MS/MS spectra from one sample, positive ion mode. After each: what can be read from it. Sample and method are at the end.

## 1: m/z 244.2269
191.1795  100 <C14H23+ (loss of 2 H2O + NH3)>
227.2004  65 <C14H27O2+ (loss of NH3)>
151.1481  64 <C11H19+ (loss of C3H11NO2)>
95.0855  57 <C7H11+>
109.1012  50 <C8H13+>
121.1012  39
149.1325  39 <C11H17+ (loss of C3H13NO2)>
135.1169  37
69.0701  32 <C5H9+>
123.1169  32
83.0856  23 <C6H11+>
107.0855  19 <C8H11+>
192.1830  15
81.0699  15 <C6H9+>
127.1118  13 <C8H15O+>
85.0648  13 <C5H9O+>
99.0804  12 <C6H11O+>
228.2037  12
97.1012  8 <C7H13+>
152.1514  8
55.0546  8 <C4H7+>
139.1119  6
Interpretation: Composition C14H30NO2+; not identified further. Retention time: 4.6 min.

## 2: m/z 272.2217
237.1847  100 <C15H25O2+ (loss of H2O + NH3)>
197.1650  39
191.1795  37 <C14H23+ (loss of CH7NO3)>
109.1012  36 <C8H13+>
95.0855  35 <C7H11+>
255.1952  31 <C15H27O3+ (loss of NH3)>
219.1742  27 <C15H23O+ (loss of 2 H2O + NH3)>
121.1013  23
81.0700  20 <C6H9+>
135.1169  19 <C10H15+>
238.1882  18
69.0701  18 <C5H9+>
107.0855  17 <C8H11+>
83.0856  16 <C6H11+>
123.1168  14
177.1637  13 <C13H21+ (loss of C2H9NO3)>
113.0597  13 <C6H9O2+>
57.0703  13 <C4H9+>
161.1323  13 <C12H17+>
71.0857  12 <C5H11+>
99.0804  12 <C6H11O+>
85.0648  12 <C5H9O+>
Interpretation: Likely formula C15H26O3 ([M+NH4]+, ion C15H30NO3+). Retention time: 4.5 min.

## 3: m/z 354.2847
89.0597  100 <C4H9O2+>
57.0703  51 <C4H9+>
133.0861  38 <C6H13O3+>
337.2581  17 <C17H37O6+ (loss of NH3)>
239.1487  10 <C10H23O6+>
237.1120  8
151.0965  7 <C6H15O4+>
177.1122  6 <C8H17O4+>
123.0805  6 <C8H11O+>
187.1696  6 <C11H23O2+>
90.0630  6
209.1173  5
73.0650  5 <C4H9O+>
99.1168  4 <C7H15+>
338.2609  4
Interpretation: Likely formula C17H36O6 ([M+NH4]+, ion C17H40NO6+). Retention time: 4.3 min.
Structure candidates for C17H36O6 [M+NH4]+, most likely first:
17% 2-[2-[2-[2-(2-heptoxyethoxy)ethoxy]ethoxy]ethoxy]ethanol, CCCCCCCOCCOCCOCCOCCOCCO
6% CCC(C)CCCOCCOCCOCCOCCOCCO
5% CC(C)CCCCOCCOCCOCCOCCOCCO
72% not listed

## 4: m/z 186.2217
186.2218  100 <precursor>
57.0703  79 <C4H9+>
71.0857  56 <C5H11+>
85.1012  28 <C6H13+>
58.0736  5
84.9597  4
116.1070  3
72.0891  3
69.0702  3 <C5H9+>
Interpretation: Composition C12H28N+; not identified further. Retention time: 4.2 min.

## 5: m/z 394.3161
195.1230  100 <C8H19O5+>
89.0597  59 <C4H9O2+>
183.1745  52 <C12H23O+>
133.0861  32 <C6H13O3+>
109.1013  18 <C8H13+>
165.1638  17 <C12H21+>
95.0855  17 <C7H11+>
151.0965  15 <C6H15O4+>
97.1012  9 <C7H13+>
83.0856  8 <C6H11+>
85.0648  7 <C5H9O+>
81.0699  7 <C6H9+>
71.0494  7 <C4H7O+>
107.0703  7 <C4H11O3+>
57.0703  7 <C4H9+>
196.1264  7
177.1121  6 <C8H17O4+>
69.0701  6 <C5H9+>
111.1169  6 <C8H15+>
184.1779  5
123.1170  5
123.0805  5 <C8H11O+>
Interpretation: Likely formula C20H40O6 ([M+NH4]+, ion C20H44NO6+). Retention time: 4.5 min.

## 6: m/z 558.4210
59.0495  100 <C3H7O+>
117.0910  28 <C6H13O2+>
89.0597  10 <C4H9O2+ from *COC(C)CO>
175.1329  9 <C9H19O3+>
57.0339  8 <C3H5O+>
115.0755  5 <C6H11O2+>
133.0861  5 <C6H13O3+>
233.1747  4 <C12H25O4+>
Interpretation: [M+NH4]+ of C27H56O10: PPG (9), CC(O)COC(C)COC(C)COC(C)COC(C)COC(C)COC(C)COC(C)COC(C)CO. Class: Organooxygen compounds. Retention time: 4.2 min.
Structure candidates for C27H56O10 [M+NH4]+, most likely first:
95% PPG (9), CC(O)COC(C)COC(C)COC(C)COC(C)COC(C)COC(C)COC(C)COC(C)CO
5% not listed

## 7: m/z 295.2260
171.1379  100 <C10H19O2+>
295.2250  24 <precursor>
172.1412  20
277.2157  16 <C18H29O2+ (loss of H2O)>
123.0805  14 <C8H11O+>
57.0703  14 <C4H9+>
95.0854  13 <C7H11+>
109.1012  12 <C8H13+>
121.1013  12
81.0700  12 <C6H9+>
125.0962  11 <C8H13O+>
107.0855  11 <C8H11+>
93.0698  9 <C7H9+>
67.0545  8 <C5H7+>
255.2066  8
97.0648  8 <C6H9O+>
99.0804  7 <C6H11O+>
69.0702  7 <C5H9+>
126.1278  7
133.1013  7 <C10H13+>
119.0856  7 <C9H11+>
137.0962  6 <C9H13O+>
Interpretation: Composition C18H31O3+; not identified further. Retention time: 4.1 min.

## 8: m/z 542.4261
89.0597  100 <C4H9O2+>
133.0861  64 <C6H13O3+>
327.2012  17 <C14H31O8+>
177.1122  12 <C8H17O4+>
101.0597  10 <C5H9O2+>
87.0441  5 <C4H7O2+>
415.2535  5
Interpretation: Likely formula C27H56O9 ([M+NH4]+, ion C27H60NO9+). Retention time: 4.6 min.
Structure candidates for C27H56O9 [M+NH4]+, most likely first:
18% CCCCCCCCCCCOCCOCCOCCOCCOCCOCCOCCOCCO
10% CCCCCCCCCC(C)OCCOCCOCCOCCOCCOCCOCCOCCO (in silico)
4% CCCCCCCCC(CC)OCCOCCOCCOCCOCCOCCOCCOCCO (in silico)
68% not listed

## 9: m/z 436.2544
239.1488  100 <C10H23O6+>
99.0440  85 <C5H7O2+>
89.0597  70 <C4H9O2+>
133.0861  64 <C6H13O3+>
97.0648  59 <C6H9O+>
113.0597  43 <C6H9O2+>
225.1964  39
95.0855  31 <C7H11+>
123.0805  26 <C8H11O+>
57.0339  25 <C3H5O+>
71.0494  24 <C4H7O+>
109.1012  20 <C8H13+>
111.0805  19 <C7H11O+>
101.0597  18 <C5H9O2+>
55.0546  17 <C4H7+>
391.1759  16
69.0702  15 <C5H9+>
67.0545  15 <C5H7+>
121.1012  14
59.0495  14 <C3H7O+>
81.0700  14 <C6H9+>
115.0754  13 <C6H11O2+>
Interpretation: Likely formula C20H34O9 ([M+NH4]+, ion C20H38NO9+). Retention time: 4.5 min.

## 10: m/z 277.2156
277.2160  100 <precursor>
93.0699  42 <C7H9+>
81.0700  36 <C6H9+>
95.0855  36 <C7H11+>
135.1170  33 <C10H15+>
107.0855  31 <C8H11+>
121.1012  28
109.1013  24 <C8H13+>
123.0805  23 <C8H11O+>
149.0234  23
259.2054  22 <C18H27O+ (loss of H2O)>
67.0546  22 <C5H7+>
149.1325  21 <C11H17+>
79.0544  20 <C6H7+>
147.1169  18 <C11H15+>
69.0701  17 <C5H9+>
133.1013  17 <C10H13+>
119.0856  17 <C9H11+>
71.0858  16 <C5H11+>
163.1117  16 <C11H15O+>
105.0698  15 <C8H9+>
55.0547  14 <C4H7+>
Interpretation: Composition C18H29O2+; not identified further. Retention time: 4.4 min.

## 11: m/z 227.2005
95.0855  100 <C7H11+>
109.1012  94 <C8H13+>
151.1482  84 <C11H19+ (loss of C3H8O2)>
69.0702  65 <C5H9+>
191.1796  59 <C14H23+ (loss of 2 H2O)>
121.1013  57
83.0856  47 <C6H11+>
135.1170  47
149.1326  44 <C11H17+ (loss of C3H10O2)>
123.1169  43
107.0856  34 <C8H11+>
90.9766  27
81.0700  27 <C6H9+>
55.0547  24 <C4H7+>
85.0648  22 <C5H9O+>
57.0703  13 <C4H9+>
97.1011  12 <C7H13+>
67.0545  12 <C5H7+>
99.0804  12 <C6H11O+>
93.0699  11 <C7H9+>
110.1046  11
152.1516  10
Interpretation: Composition C14H27O2+; not identified further. Retention time: 4.6 min.

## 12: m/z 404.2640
97.0648  100 <C6H9O+>
123.0805  90 <C8H11O+>
95.0855  69 <C7H11+>
99.0441  68 <C5H7O2+>
109.1013  47 <C8H13+>
113.0598  43 <C6H9O2+>
121.1013  34
57.0339  28 <C3H5O+>
55.0547  27 <C4H7+>
99.0804  27 <C6H11O+>
107.0855  26 <C8H11+>
81.0700  26 <C6H9+>
93.0699  26 <C7H9+>
123.1169  26
83.0856  25 <C6H11+>
69.0702  24 <C5H9+>
125.0961  23 <C8H13O+>
111.0805  23 <C7H11O+>
101.0599  22 <C5H9O2+>
109.0651  22 <C7H9O+>
67.0546  22 <C5H7+>
85.0650  22 <C5H9O+>
Interpretation: Likely formula C20H34O7 ([M+NH4]+, ion C20H38NO7+). Retention time: 4.3 min.

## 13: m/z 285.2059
69.0701  100 <C5H9+>
267.1952  97 <C16H27O3+ (loss of H2O)>
221.1899  87 <C15H25O+ (loss of CH2O2 + H2O)>
95.0855  87 <C7H11+>
109.1012  84 <C8H13+>
249.1848  81 <C16H25O2+ (loss of 2 H2O)>
97.1012  64 <C7H13+>
81.0700  57 <C6H9+>
111.1169  54 <C8H15+>
203.1796  54 <C15H23+ (loss of CH6O4)>
123.1169  51
83.0856  43 <C6H11+>
149.1325  37
121.1013  35
251.2003  34
147.1169  34 <C11H15+>
135.1169  33 <C10H15+>
137.0963  32 <C9H13O+>
107.0856  29 <C8H11+>
155.1066  29
133.1014  28 <C10H13+>
67.0545  28 <C5H7+>
Interpretation: Level 3: related to the [M+H]+ ion of Neodihydroprotolichesterinic acid, CC1C(=O)OC(CCCCCCCCCC(C)(C)C)C1C(=O)O, with -C3H6 (-42.0470 Da). Ion C16H29O4+, neutral C16H28O4. Treat the relationship as a lead only. Retention time: 4.5 min.

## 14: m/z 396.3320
195.1230  100 <C8H19O5+>
89.0597  70 <C4H9O2+>
133.0861  40 <C6H13O3+>
97.1012  13 <C7H13+>
196.1263  11
69.0701  11 <C5H9+>
111.1169  10 <C8H15+>
151.0964  10 <C6H15O4+>
177.1122  7 <C8H17O4+>
83.0856  7 <C6H11+>
107.0703  7 <C4H11O3+>
379.3141  6
57.0703  5 <C4H9+>
123.0805  5 <C8H11O+>
109.1012  4 <C8H13+>
Interpretation: Likely formula C20H42O6 ([M+NH4]+, ion C20H46NO6+). Retention time: 4.5 min.
Structure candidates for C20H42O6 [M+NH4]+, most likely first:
11% OCCCCCCCCCCCCOCCOCCOCCOCCO
3% CCCCCCCCCCCC(O)OCCOCCOCCOCCO (in silico)
86% not listed

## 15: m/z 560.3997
89.0597  100 <C4H9O2+>
133.0860  44 <C6H13O3+>
85.1012  31 <C6H13+>
177.1121  12 <C8H17O4+>
230.2474  9 <C14H32NO+>
279.0933  9
97.0646  8 <C6H9O+>
123.0805  7 <C8H11O+>
69.0702  7 <C5H9+>
90.0630  6
73.0649  6 <C4H9O+>
173.1538  6 <C10H21O2+>
129.1273  5 <C8H17O+>
99.0440  5 <C5H7O2+>
117.0910  5 <C6H13O2+>
59.0495  4 <C3H7O+>
87.0440  4 <C4H7O2+>
57.0703  4 <C4H9+>
Interpretation: Likely formula C26H54O11 ([M+NH4]+, ion C26H58NO11+). Class: Organooxygen compounds. Retention time: 4.2 min.
Structure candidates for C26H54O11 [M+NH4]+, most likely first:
52% CCCCCCOCCOCCOCCOCCOCCOCCOCCOCCOCCOCCO
3% CCC(C)CCOCCOCCOCCOCCOCCOCCOCCOCCOCCOCCO (in silico)
45% not listed

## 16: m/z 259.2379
241.2272  100 <C14H29N2O+ (loss of H2O)>
73.0398  69 <C2H5N2O+>
242.2308  19
83.0856  19 <C6H11+>
69.0701  16 <C5H9+>
61.0400  15
212.2373  14
113.0961  12 <C7H13O+>
97.1012  11 <C7H13+>
57.0703  7 <C4H9+>
198.2220  6 <C13H28N+ (loss of CH3NO2)>
223.1692  6
141.1276  6 <C9H17O+>
123.1169  6
81.0699  6 <C6H9+>
90.0913  6 <C4H12NO+>
95.0855  5 <C7H11+>
111.1169  5 <C8H15+>
57.0339  5 <C3H5O+>
55.0546  5 <C4H7+>
109.1013  4 <C8H13+>
189.1639  4
Interpretation: Likely formula C14H30N2O2 ([M+H]+, ion C14H31N2O2+). Retention time: 4.3 min.

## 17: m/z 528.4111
89.0597  100 <C4H9O2+>
133.0861  68 <C6H13O3+>
327.2010  35 <C14H31O8+>
177.1122  12 <C8H17O4+>
97.1012  11 <C7H13+>
69.0701  8 <C5H9+>
87.0441  7 <C4H7O2+>
239.1486  6 <C10H23O6+>
283.1751  6 <C12H27O7+>
59.0496  6 <C3H7O+>
328.2043  6
111.1168  6 <C8H15+>
90.0630  5
134.0894  5
83.0856  5 <C6H11+>
Interpretation: Likely formula C26H54O9 ([M+NH4]+, ion C26H58NO9+). Retention time: 4.5 min.
Structure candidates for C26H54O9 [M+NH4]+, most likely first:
15% CCCCCCCCCCC(O)COCCOCCOCCOCCOCCOCCOCCO
5% OCCCCCCCCCCCCOCCOCCOCCOCCOCCOCCOCCO (in silico)
3% CCCCCCCCCCCC(O)OCCOCCOCCOCCOCCOCCOCCO (in silico)
77% not listed

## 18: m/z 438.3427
89.0597  100 <C4H9O2+>
239.1488  88 <C10H23O6+>
183.1745  74 <C12H23O+>
133.0861  64 <C6H13O3+>
109.1012  24 <C8H13+>
95.0855  18 <C7H11+>
195.1230  17 <C8H19O5+>
165.1638  17 <C12H21+>
85.0648  14 <C5H9O+>
151.0964  12 <C6H15O4+>
184.1779  11
69.0701  10 <C5H9+>
97.1011  10 <C7H13+>
83.0856  10 <C6H11+>
57.0703  9 <C4H9+>
240.1520  9
71.0494  9 <C4H7O+>
99.0804  9 <C6H11O+>
111.1169  8 <C8H15+>
97.0648  8 <C6H9O+>
123.0805  8 <C8H11O+>
81.0699  8 <C6H9+>
Interpretation: Likely formula C22H44O7 ([M+NH4]+, ion C22H48NO7+). Class: Organooxygen compounds. Retention time: 4.5 min.

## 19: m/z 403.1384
123.0805  100 <C8H11O+>
97.0648  89 <C6H9O+>
99.0440  71 <C5H7O2+>
95.0855  67 <C7H11+>
113.0597  63 <C6H9O2+>
109.1013  38 <C8H13+>
121.1014  37
403.1382  36 <precursor>
111.0805  36 <C7H11O+>
107.0856  33 <C8H11+>
99.0804  32 <C6H11O+>
373.0919  32 <C19H17O8+ (loss of C2H6)>
125.0963  30 <C8H13O+>
81.0701  29 <C6H9+>
137.0961  29 <C9H13O+>
141.0911  27 <C8H13O2+>
123.1170  24
67.0545  24 <C5H7+>
93.0700  23 <C7H9+>
101.0597  22 <C5H9O2+>
69.0701  22 <C5H9+>
135.1170  21 <C10H15+>
Interpretation: Precursor ion composition C21H23O8+; no structure assigned. Retention time: 4.4 min.

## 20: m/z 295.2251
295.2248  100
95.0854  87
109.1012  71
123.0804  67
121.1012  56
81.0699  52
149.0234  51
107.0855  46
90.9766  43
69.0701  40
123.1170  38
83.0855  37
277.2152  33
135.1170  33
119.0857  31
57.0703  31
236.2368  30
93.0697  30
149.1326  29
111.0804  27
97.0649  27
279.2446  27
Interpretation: Unassigned. Retention time: 4.6 min.

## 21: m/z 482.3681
89.0597  100 <C4H9O2+>
283.1748  59 <C12H27O7+>
133.0861  57 <C6H13O3+>
183.1745  38 <C12H23O+>
177.1122  13 <C8H17O4+>
109.1012  12 <C8H13+>
95.0855  12 <C7H11+>
239.1487  11 <C10H23O6+>
97.1012  10 <C7H13+>
165.1638  10 <C12H21+>
195.1230  9 <C8H19O5+>
69.0701  8 <C5H9+>
111.1168  7 <C8H15+>
123.0804  7 <C8H11O+>
85.0647  6 <C5H9O+>
83.0856  6 <C6H11+>
184.1779  5
284.1785  5
81.0700  5 <C6H9+>
71.0493  5 <C4H7O+>
57.0702  5 <C4H9+>
151.0965  4 <C6H15O4+>
Interpretation: Likely formula C24H48O8 ([M+NH4]+, ion C24H52NO8+). Retention time: 4.5 min.

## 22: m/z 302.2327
95.0855  100 <C7H11+>
203.1795  75 <C15H23+ (loss of CH9NO4)>
109.1012  70 <C8H13+>
121.1012  67
81.0700  63 <C6H9+>
249.1849  60 <C16H25O2+ (loss of 2 H2O + NH3)>
125.0963  45 <C8H13O+>
107.0856  43 <C8H11+>
267.1953  39 <C16H27O3+ (loss of H2O + NH3)>
113.0597  38 <C6H9O2+>
83.0856  37 <C6H11+>
123.1169  37
93.0699  32 <C7H9+>
99.0804  28 <C6H11O+>
97.0648  28 <C6H9O+>
67.0545  27 <C5H7+>
69.0701  27 <C5H9+>
139.1119  26 <C9H15O+>
99.0440  26 <C5H7O2+>
111.0805  25 <C7H11O+>
123.0806  25 <C8H11O+>
149.1325  24 <C11H17+>
Interpretation: Likely formula C16H28O4 ([M+NH4]+, ion C16H32NO4+). Retention time: 4.1 min.

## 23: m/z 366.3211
151.0965  100 <C6H15O4+>
89.0597  72
133.0860  19
239.1487  13
152.0997  7
Interpretation: Composition C19H44NO5+; not identified further. This ion alone may not settle the call. Retention time: 4.6 min.

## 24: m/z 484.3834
89.0597  100 <C4H9O2+>
133.0860  62 <C6H13O3+>
283.1749  51 <C12H27O7+>
101.0597  21 <C5H9O2+>
177.1122  16 <C8H17O4+>
284.1783  8
225.1959  5
241.2274  4
123.0804  4 <C8H11O+>
Interpretation: Likely formula C24H50O8 ([M+NH4]+, ion C24H54NO8+). Retention time: 4.3 min.
Structure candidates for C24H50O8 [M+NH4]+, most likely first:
26% OCCCCCCCCCCCCOCCOCCOCCOCCOCCOCCO
6% CCCCCCCCCCC(O)COCCOCCOCCOCCOCCOCCO
68% not listed

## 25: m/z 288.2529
288.2531  100 <precursor>
116.0707  63 <C5H10NO2+>
102.0550  23 <C4H8NO2+>
242.2476  14 <C15H32NO+ (loss of CH2O2)>
247.1780  10
88.0757  7 <C4H10NO+>
57.0703  7 <C4H9+>
95.0855  7 <C7H11+>
81.0700  5 <C6H9+>
109.1012  4 <C8H13+>
243.0837  4
71.0857  4 <C5H11+>
69.0701  4 <C5H9+>
83.0856  4 <C6H11+>
74.0602  4 <C3H8NO+>
159.0204  4
117.0739  3
270.2419  3 <C16H32NO2+ (loss of H2O)>
215.0830  3
97.1012  3 <C7H13+>
123.1169  3
122.0813  3 <C4H12NO3+>
Interpretation: Likely formula C16H33NO3 ([M+H]+, ion C16H34NO3+). Retention time: 4.3 min.
Structure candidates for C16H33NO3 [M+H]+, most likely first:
26% 2-(dodecylamino)-3-hydroxybutanoic acid, CCCCCCCCCCCCNC(C(=O)O)C(C)O
4% CCCCCCCCCCCCCNC(CO)C(=O)O
70% not listed

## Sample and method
Instrument: Q Exactive
Sample: run type: blank
Study: Mice GI lumen contents
MassIVE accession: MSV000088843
